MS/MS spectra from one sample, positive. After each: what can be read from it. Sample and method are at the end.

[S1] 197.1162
(81.0333 5) (C5H5O+) | (95.0484 7) (C6H7O+) | (97.0279 38) (C5H5O2+) | (99.0437 19) (C5H7O2+ (loss of C6H10O)) | (109.1006 7) (C8H13+ (loss of C3H4O3)) | (113.9633 9) | (123.0433 40) (C7H7O2+ (loss of C4H10O)) | (131.9731 5) | (141.0539 100) (C7H9O3+ (loss of C4H8)) | (141.0905 17) (C8H13O2+ (loss of C3H4O)) | (151.1112 21) (C10H15O+ (loss of CH2O2)) | (155.9732 6) | (179.1060 58) (C11H15O2+ (loss of H2O)) | (197.1161 64) (C11H17O3+ (precursor))
Interpretation: The ion is C11H17O3+. Confidence 1.00. RT = 9.9 min

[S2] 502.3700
(85.1007 22) (C6H13+) | (89.0593 100) | (121.0642 51) (C8H9O+) | (133.0853 71) | (147.0799 13) (C10H11O+) | (165.0905 40) (C10H13O2+) | (174.1269 31) (C12H16N+) | (177.1122 17) | (209.1165 16) (C12H17O3+) | (247.2046 21) (C17H27O+) | (291.2302 43) | (359.2057 55) (C18H31O7+) | (485.3447 38) (C27H49O7+ (loss of NH3)) | (487.0346 17)
Interpretation: The ion is C27H52NO7+. Likely class: Benzene and substituted derivatives. Confidence 1.00. RT = 10.7 min

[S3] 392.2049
(149.0228 8) (C8H5O3+) | (241.1581 3) | (251.1422 3) | (253.1578 12) (C18H21O+) | (269.1537 16) | (279.1355 5) | (297.1469 61) (C19H21O3+ (loss of C2H9NO3)) | (307.1317 11) (C20H19O3+ (loss of CH11NO3)) | (311.1619 3) | (325.1415 100) (C20H21O4+ (loss of CH9NO2)) | (343.1129 4) | (343.1523 65) (C20H23O5+ (loss of CH7NO)) | (357.1681 90) (C21H25O5+ (loss of H2O + NH3)) | (375.1776 29) (C21H27O6+ (loss of NH3))
Interpretation: Likely formula C21H26O6 ([M+NH4]+, ion C21H30NO6+). Confidence 0.99. RT = 9.4 min

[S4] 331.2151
(134.0959 21) (C9H12N+) | (167.9208 1) | (174.1271 4) (C12H16N+) | (198.1270 5) (C14H16N+) | (238.1578 24) (C17H20N+ (loss of C6H7N)) | (269.2215 1) | (275.1531 1) (C19H19N2+ (loss of C4H8)) | (313.1440 1) | (331.2153 100) (C23H27N2+ (precursor))
Interpretation: The ion is C23H27N2+. Confidence 1.00. RT = 7.9 min

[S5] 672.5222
(85.1009 16) (C6H13+) | (89.0593 100) (C4H9O2+) | (97.1007 4) (C7H13+) | (117.0906 5) (C6H13O2+) | (133.0852 57) (C6H13O3+) | (156.9230 3) | (177.1114 18) (C8H17O4+) | (223.8598 3) | (285.2762 4) | (308.8427 3) | (321.0744 4)
Interpretation: Likely formula C34H70O11 ([M+NH4]+, ion C34H74NO11+). Confidence 0.95. RT = 11.3 min.
Structure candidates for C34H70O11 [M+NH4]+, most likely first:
50% CCCCCCCCCCCCCCOCCOCCOCCOCCOCCOCCOCCOCCOCCOCCO
50% not listed

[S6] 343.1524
(227.0696 5) (C14H11O3+) | (231.0644 6) (C13H11O4+) | (241.0485 5) (C14H9O4+) | (243.0633 3) (C14H11O4+) | (255.0640 8) (C15H11O4+ (loss of C5H12O)) | (259.0587 18) (C14H11O5+ (loss of C6H12)) | (259.0947 5) (C15H15O4+ (loss of C5H8O)) | (269.0788 11) (C16H13O4+ (loss of C4H10O)) | (273.0747 4) (C15H13O5+ (loss of C5H10)) | (287.0899 3) (C16H15O5+ (loss of C4H8)) | (297.1467 8) (C19H21O3+ (loss of CH2O2)) | (315.1574 3) (C19H23O4+ (loss of CO)) | (325.1418 42) (C20H21O4+ (loss of H2O)) | (343.1525 100) (C20H23O5+ (precursor))
Interpretation: The ion is C20H23O5+. Confidence 1.00. RT = 9.0 min

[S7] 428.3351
(81.0698 54) (C6H9+) | (83.0853 44) (C6H11+) | (89.0595 20) | (95.0852 59) (C7H11+) | (97.1010 48) (C7H13+) | (109.1006 39) (C8H13+) | (111.1164 21) (C8H15+) | (121.0641 23) (C8H9O+) | (121.1007 20) (C9H13+) | (123.1163 25) (C9H15+) | (271.1517 34) | (301.2877 36) (C22H37+) | (319.2978 100) (C22H39O+) | (336.3244 57) (C22H42NO+ (loss of C2H4O4))
Interpretation: The ion is C24H46NO5+. Confidence 0.96. RT = 10.9 min

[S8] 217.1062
(83.0488 14) (C5H7O+) | (89.0594 9) (C4H9O2+) | (101.0592 15) (C5H9O2+) | (111.0435 57) (C6H7O2+) | (113.0589 3) | (127.0747 5) (C7H11O2+ (loss of C3H6O3)) | (129.0539 21) (C6H9O3+ (loss of C4H8O2)) | (147.0643 3) | (153.0176 4) | (155.0695 100) (C8H11O3+ (loss of C2H6O2)) | (173.0800 88) (C8H13O4+ (loss of C2H4O)) | (199.0953 9) (C10H15O4+ (loss of H2O)) | (217.1061 64) (C10H17O5+ (precursor))
Interpretation: The ion is C10H17O5+. Confidence 0.99. RT = 4.6 min

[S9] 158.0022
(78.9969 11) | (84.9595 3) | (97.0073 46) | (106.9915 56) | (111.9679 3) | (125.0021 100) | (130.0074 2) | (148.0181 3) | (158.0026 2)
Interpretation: Unknown. RT = 0.9 min

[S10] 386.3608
(81.0696 40) (C6H9+) | (83.0853 57) (C6H11+) | (95.0851 46) (C7H11+) | (97.1008 46) (C7H13+) | (109.1008 28) (C8H13+) | (111.1163 26) (C8H15+) | (121.1004 19) (C9H13+) | (123.1162 20) (C9H15+) | (147.1159 19) (C11H15+) | (301.2880 18) (C22H37+ (loss of CH11NO3)) | (319.2979 48) (C22H39O+ (loss of CH9NO2)) | (336.3244 70) (C22H42NO+ (loss of CH6O2)) | (337.2733 36) | (368.3502 100) (C23H46NO2+ (loss of H2O))
Interpretation: Likely formula C23H47NO3 ([M+H]+, ion C23H48NO3+). Likely class: Fatty Acyls. Confidence 0.86. RT = 11.0 min

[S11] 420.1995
(223.1474 2) | (224.1062 7) (C15H14NO+) | (235.1473 3) | (237.1630 5) (C18H21+) | (251.1418 10) (C18H19O+) | (278.1524 5) (C19H20NO+) | (280.1678 22) (C19H22NO+) | (284.1265 6) (C17H18NO3+) | (338.1731 5) (C21H24NO3+ (loss of CH6O4)) | (340.1892 13) (C21H26NO3+ (loss of CH4O4)) | (384.1790 100) (C22H26NO5+ (loss of 2 H2O)) | (402.1884 14) (C22H28NO6+ (loss of H2O))
Interpretation: Likely formula C22H29NO7 ([M+H]+, ion C22H30NO7+). Confidence 0.90. RT = 8.3 min

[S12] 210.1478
(83.0489 100) (C5H7O+) | (83.0853 2) | (84.9596 3) | (86.9555 6) | (86.9637 3) | (100.1116 11) (C6H14N+) | (128.0700 8) (C6H10NO2+ (loss of C6H10)) | (146.0292 4) | (210.1480 45) (C12H20NO2+ (precursor))
Interpretation: The ion is C12H20NO2+. Confidence 1.00. RT = 8.3 min

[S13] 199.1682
(81.0697 74) (C6H9+) | (83.0853 16) (C6H11+) | (85.0645 9) (C5H9O+) | (93.0695 19) (C7H9+) | (95.0851 23) (C7H11+) | (100.0752 11) | (107.0850 36) (C8H11+ (loss of C4H12O2)) | (121.1006 25) (C9H13+ (loss of C3H10O2)) | (123.1162 26) (C9H15+ (loss of C3H8O2)) | (125.0019 11) | (135.1160 8) (C10H15+ (loss of C2H8O2)) | (158.1534 16) | (163.1474 33) (C12H19+ (loss of 2 H2O)) | (199.1676 100) (C12H23O2+ (precursor))
Interpretation: The ion is C12H23O2+. Confidence 1.00. RT = 8.6 min

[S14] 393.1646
(79.0542 2) | (81.0697 4) (C6H9+) | (95.0850 3) | (166.9845 3) | (167.9929 54) (C7H6NS2+) | (208.1687 6) (C13H22NO+) | (348.1436 8) (C19H26NOS2+ (loss of CH3NO)) | (358.1284 2) | (375.1546 6) (C20H27N2OS2+ (loss of H2O)) | (376.1384 100) (C20H26NO2S2+ (loss of NH3)) | (393.1649 93) (C20H29N2O2S2+ (precursor))
Interpretation: Likely formula C20H28N2O2S2 ([M+H]+, ion C20H29N2O2S2+). Likely class: Benzothiazoles. Confidence 0.98. RT = 10.0 min

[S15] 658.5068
(85.1011 18) (C6H13+) | (87.0440 5) (C4H7O2+) | (88.1235 4) | (89.0593 100) (C4H9O2+) | (133.0855 70) (C6H13O3+) | (177.1120 10) (C8H17O4+) | (227.2001 22) (C14H27O2+) | (591.1653 6)
Interpretation: Likely formula C33H68O11 ([M+NH4]+, ion C33H72NO11+). Likely class: Organooxygen compounds. Confidence 0.98. RT = 11.0 min.
Structure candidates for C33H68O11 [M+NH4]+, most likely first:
43% C13-Alcohol-10-ethoxylate, CCCCCCCCCCCCCOCCOCCOCCOCCOCCOCCOCCOCCOCCOCCO
5% CC(C)CCCCCCCCCCOCCOCCOCCOCCOCCOCCOCCOCCOCCOCCO
52% not listed

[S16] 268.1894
(83.0490 41) (C5H7O+) | (83.0855 2) | (95.0850 17) (C7H11+) | (100.1117 34) (C6H14N+) | (112.0389 10) (C5H6NO2+) | (123.0794 10) (C8H11O+) | (141.0902 23) (C8H13O2+) | (151.0748 100) (C9H11O2+) | (168.1379 3) | (194.1172 7) (C11H16NO2+ (loss of C4H10O)) | (212.1272 8) (C11H18NO3+ (loss of C4H8)) | (250.1792 14) (C15H24NO2+ (loss of H2O)) | (268.1888 27) (C15H26NO3+ (precursor))
Interpretation: The ion is C15H26NO3+. Confidence 0.99. RT = 7.9 min

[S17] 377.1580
(123.1164 11) (C9H15+) | (241.0851 11) (C15H13O3+) | (257.0799 13) (C15H13O4+) | (259.0946 13) (C15H15O4+) | (275.0884 11) | (285.0759 10) | (289.1416 34) (C17H21O4+ (loss of C3H4O3)) | (299.0886 26) | (313.1418 31) (C19H21O4+ (loss of CH2O2 + H2O)) | (317.1017 10) (C17H17O6+ (loss of C3H8O)) | (331.1528 22) (C19H23O5+ (loss of CH2O2)) | (341.1361 48) (C20H21O5+ (loss of 2 H2O)) | (359.1465 49) (C20H23O6+ (loss of H2O)) | (377.1561 100) (C20H25O7+ (precursor))
Interpretation: The ion is C20H25O7+. Confidence 0.99. RT = 7.0 min

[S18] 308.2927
(81.0696 94) (C6H9+) | (83.0853 57) (C6H11+) | (93.0694 24) (C7H9+) | (95.0851 100) (C7H11+) | (97.1008 47) (C7H13+) | (107.0854 24) (C8H11+) | (109.1007 86) (C8H13+) | (121.1006 31) (C9H13+) | (123.1163 23) (C9H15+) | (135.1161 28) (C10H15+) | (147.1161 24) (C11H15+) | (273.2560 53) (C20H33+ (loss of H2O + NH3)) | (291.2669 77) (C20H35O+ (loss of NH3)) | (308.2931 49) (C20H38NO+ (precursor))
Interpretation: The ion is C20H38NO+. Confidence 1.00. RT = 11.3 min

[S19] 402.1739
(89.0592 61) (C4H9O2+) | (103.0749 100) (C5H11O2+) | (133.0853 58) (C6H13O3+) | (147.1010 28) (C7H15O3+) | (279.1207 23) (C15H19O5+) | (289.1055 13) (C16H17O5+) | (303.1196 13) | (307.1161 14) (C16H19O6+ (loss of C2H9NO3)) | (321.0973 16) | (321.1315 33) (C17H21O6+ (loss of CH7NO3)) | (349.1262 35) (C18H21O7+ (loss of 2 H2O + NH3)) | (367.0992 22) | (367.1380 41) (C18H23O8+ (loss of H2O + NH3)) | (385.2415 14)
Interpretation: Likely formula C18H24O9 ([M+NH4]+, ion C18H28NO9+). Confidence 0.97. RT = 4.2 min

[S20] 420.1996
(88.0392 12) (C3H6NO2+) | (162.0909 25) (C10H12NO+) | (173.0950 11) (C12H13O+) | (174.0911 55) (C11H12NO+) | (234.1119 23) (C13H16NO3+) | (288.1582 28) (C17H22NO3+) | (290.1748 11) (C17H24NO3+) | (306.1466 23) (C20H20NO2+) | (324.1562 20) (C17H24O6+•) | (342.1687 29) (C20H24NO4+ (loss of C2H6O3)) | (366.1682 32) (C22H24NO4+ (loss of 3 H2O)) | (384.1799 47) (C22H26NO5+ (loss of 2 H2O)) | (402.1902 100) (C22H28NO6+ (loss of H2O)) | (420.2047 39) (C22H30NO7+ (precursor))
Interpretation: Likely formula C22H29NO7 ([M+H]+, ion C22H30NO7+). Confidence 0.82. RT = 7.0 min

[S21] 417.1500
(155.0669 10) (C6H12NaO3+) | (160.8321 1) | (189.0148 2) (C8H6NaO4+) | (303.0818 16) (C14H16NaO6+) | (417.1495 100) (C20H26NaO8+ (precursor))
Interpretation: Likely formula C20H26O8 ([M+Na]+, ion C20H26NaO8+). Confidence 0.99. RT = 8.4 min.
Structure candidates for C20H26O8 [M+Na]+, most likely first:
23% 6-[2-(5-carboxypentoxycarbonyl)benzoyl]oxyhexanoic acid, O=C(O)CCCCCOC(=O)c1ccccc1C(=O)OCCCCCC(=O)O
3% bis(2-hydroxyhexanoyl) benzene-1,2-dicarboxylate, CCCCC(O)C(=O)OC(=O)c1ccccc1C(=O)OC(=O)C(O)CCCC
3% CC(C)(C)C(OC(=O)c1ccccc1C(=O)OC(C(=O)O)C(C)(C)C)C(=O)O
71% not listed

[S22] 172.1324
(81.0696 6) (C6H9+ (loss of C3H9NO2)) | (83.0853 5) (C6H11+ (loss of C3H7NO2)) | (88.0389 7) | (91.0538 3) | (93.0694 3) | (95.0852 7) (C7H11+ (loss of C2H7NO2)) | (109.1007 100) (C8H13+ (loss of CH5NO2)) | (111.0799 4) | (119.0849 7) (C9H11+ (loss of 2 H2O + NH3)) | (130.0855 3) | (137.0953 6) (C9H13O+ (loss of H2O + NH3)) | (148.9763 3) | (155.1059 14) (C9H15O2+ (loss of NH3)) | (172.1326 4) (C9H18NO2+ (precursor))
Interpretation: Likely formula C9H14O2 ([M+NH4]+, ion C9H18NO2+). Confidence 0.83. RT = 5.8 min

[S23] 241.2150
(81.0697 24) (C6H9+) | (83.0853 11) (C6H11+) | (93.0695 7) (C7H9+) | (95.0851 21) (C7H11+) | (97.1008 7) (C7H13+) | (107.0850 8) (C8H11+) | (109.1007 23) (C8H13+) | (121.1007 8) (C9H13+) | (123.1162 17) (C9H15+) | (135.1162 11) | (149.1319 10) | (163.1478 4) (C12H19+ (loss of C3H10O2)) | (205.1942 4) (C15H25+ (loss of 2 H2O)) | (241.2151 100) (C15H29O2+ (precursor))
Interpretation: Likely formula C15H28O2 ([M+H]+, ion C15H29O2+). Confidence 0.89. RT = 10.3 min

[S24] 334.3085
(81.0696 100) (C6H9+) | (83.0853 11) (C6H11+) | (95.0850 66) (C7H11+) | (97.1004 9) (C7H13+) | (107.0849 9) (C8H11+) | (109.1009 49) (C8H13+) | (121.1005 33) (C9H13+) | (123.1163 39) (C9H15+) | (135.1162 13) (C10H15+) | (149.1316 12) (C11H17+) | (159.8184 10) | (163.1472 9) (C12H19+) | (317.2809 73) | (334.3103 34) (C22H40NO+ (precursor))
Interpretation: The ion is C22H40NO+. Confidence 1.00. RT = 11.4 min

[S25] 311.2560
(81.0697 27) (C6H9+) | (83.0851 15) (C6H11+) | (93.0695 13) (C7H9+) | (95.0852 35) (C7H11+) | (97.0643 18) (C6H9O+) | (107.0850 14) (C8H11+) | (109.1008 23) (C8H13+) | (121.1006 33) (C9H13+) | (135.1162 29) (C10H15+) | (149.1321 11) (C11H17+) | (161.1320 11) (C12H17+) | (175.1482 10) | (275.2359 24) (C19H31O+ (loss of 2 H2O)) | (293.2458 100) (C19H33O2+ (loss of H2O))
Interpretation: Level 3: related to FA 20:2, with +O -CH2 (+1.9793 Da). That gives C19H34O3 ([M+H]+). The formula is firmer than the structure. RT = 10.7 min

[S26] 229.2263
(130.1585 100) (C8H20N+ (loss of C5H9NO)) | (156.1377 10) (C9H18NO+ (loss of C4H11N)) | (229.2263 27) (C13H29N2O+ (precursor))
Interpretation: Likely formula C13H28N2O ([M+H]+, ion C13H29N2O+). Confidence 0.99. RT = 9.9 min.
Structure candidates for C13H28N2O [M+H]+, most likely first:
28% 1,1,3-tributylurea, CCCCNC(=O)N(CCCC)CCCC
72% not listed

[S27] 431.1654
(78.8936 1) | (87.0800 2) (C5H11O+) | (97.0638 1) (C6H9O+) | (121.9374 1) | (129.0903 15) (C7H13O2+) | (155.0668 6) (C6H12NaO3+) | (169.0823 5) (C7H14NaO3+) | (189.0144 5) (C8H6NaO4+) | (303.0818 30) (C14H16NaO6+) | (317.0990 8) (C15H18NaO6+) | (415.2101 1) | (431.1648 100) (C21H28NaO8+ (precursor))
Interpretation: Likely formula C21H28O8 ([M+Na]+, ion C21H28NaO8+). Likely class: Carboxylic acids and derivatives. Confidence 0.99. RT = 9.6 min

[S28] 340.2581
(96.0804 25) (C6H10N+) | (113.1068 13) (C6H13N2+) | (114.0908 27) (C6H12NO+) | (209.1640 54) (C12H21N2O+) | (226.1905 7) (C12H24N3O+) | (227.1745 23) (C12H23N2O2+) | (228.1581 2) | (322.2473 100) (C18H32N3O2+ (loss of H2O)) | (340.2581 89) (C18H34N3O3+ (precursor))
Interpretation: The ion is C18H34N3O3+. Likely class: Lactams. Confidence 0.99. RT = 3.7 min

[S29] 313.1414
(81.0696 1) (C6H9+) | (82.8743 1) | (95.0851 4) (C7H11+) | (109.1011 1) (C8H13+) | (113.0591 1) | (173.0586 1) (C11H9O2+) | (253.1210 11) (C17H17O2+ (loss of C2H4O2)) | (255.0999 4) (C16H15O3+ (loss of C3H6O)) | (257.0797 23) (C15H13O4+ (loss of C4H8)) | (267.1364 10) (C18H19O2+ (loss of CH2O2)) | (271.0949 1) (C16H15O4+ (loss of C3H6)) | (281.2086 1) | (295.1310 3) (C19H19O3+ (loss of H2O)) | (313.1415 100) (C19H21O4+ (precursor))
Interpretation: The ion is C19H21O4+. Confidence 1.00. RT = 10.3 min

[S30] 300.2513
(81.0697 11) (C6H9+) | (95.0851 4) (C7H11+) | (97.0644 5) (C6H9O+) | (107.0847 6) (C8H11+) | (111.0796 3) | (121.1003 3) | (135.1161 7) (C10H15+) | (147.1160 3) | (149.1312 3) | (213.9116 3) | (238.8113 3) | (247.2057 3) | (265.2148 100) (C17H29O2+ (loss of H2O + NH3))
Interpretation: The ion is C17H34NO3+. Confidence 0.98. RT = 9.7 min

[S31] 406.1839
(169.1007 2) | (223.1476 7) (C17H19+) | (224.1062 8) (C15H14NO+) | (235.1461 3) | (237.1628 3) | (251.1411 15) (C18H19O+) | (270.1105 11) (C16H16NO3+) | (280.1683 9) (C19H22NO+) | (281.1766 3) | (324.1568 9) (C20H22NO3+ (loss of CH6O4)) | (326.1731 16) (C20H24NO3+ (loss of CH4O4)) | (342.1689 2) | (370.1630 100) (C21H24NO5+ (loss of 2 H2O)) | (388.1729 10) (C21H26NO6+ (loss of H2O))
Interpretation: Likely formula C21H27NO7 ([M+H]+, ion C21H28NO7+). Confidence 0.86. RT = 8.0 min

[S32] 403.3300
(105.0330 10) (C7H5O+) | (147.0909 18) (C9H11N2+) | (148.0750 100) (C9H10NO+) | (165.1015 40) (C9H13N2O+) | (189.9218 2) | (209.1974 2) | (269.0038 2) | (281.2936 31) (C18H37N2+) | (282.2774 9) (C18H36NO+) | (403.3271 9) (C25H43N2O2+ (precursor))
Interpretation: Likely formula C25H42N2O2 ([M+H]+, ion C25H43N2O2+). Likely class: Benzene and substituted derivatives. Confidence 0.99. RT = 11.3 min

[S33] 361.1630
(225.0902 13) (C15H13O2+) | (231.0637 13) (C13H11O4+) | (241.0847 11) (C15H13O3+) | (259.0953 55) (C15H15O4+) | (259.1316 11) (C16H19O3+) | (273.1110 15) (C16H17O4+ (loss of C4H8O2)) | (287.0884 20) | (288.0981 15) (C16H16O5+•) | (289.1059 12) (C16H17O5+ (loss of C4H8O)) | (297.1470 19) (C19H21O3+ (loss of CH2O2 + H2O)) | (315.1570 100) (C19H23O4+ (loss of CH2O2)) | (317.1730 17) (C19H25O4+ (loss of CO2)) | (343.1522 63) (C20H23O5+ (loss of H2O)) | (361.1626 78) (C20H25O6+ (precursor))
Interpretation: Likely formula C20H24O6 ([M+H]+, ion C20H25O6+). Confidence 0.91. RT = 8.1 min.
Structure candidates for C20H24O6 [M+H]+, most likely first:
19% CC(CO)C1=C(O)C2=C(C(=O)C1=O)C13CCCC(C)(C)C1CC2OC3=O
19% CC(C)C1=C(O)C2=C(C(=O)C1=O)C1(C)CCCC(C)(C)C1C(=O)OC2=O
62% not listed

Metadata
Source given for the study: environmental samples
Instrument: Q Exactive
Setting: Amazon rain-forest soil
Extract: solid phase extraction (PPL), methanol
Material: soil dissolved organic matter
Method: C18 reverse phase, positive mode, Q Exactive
Study: Soil DOM
Repository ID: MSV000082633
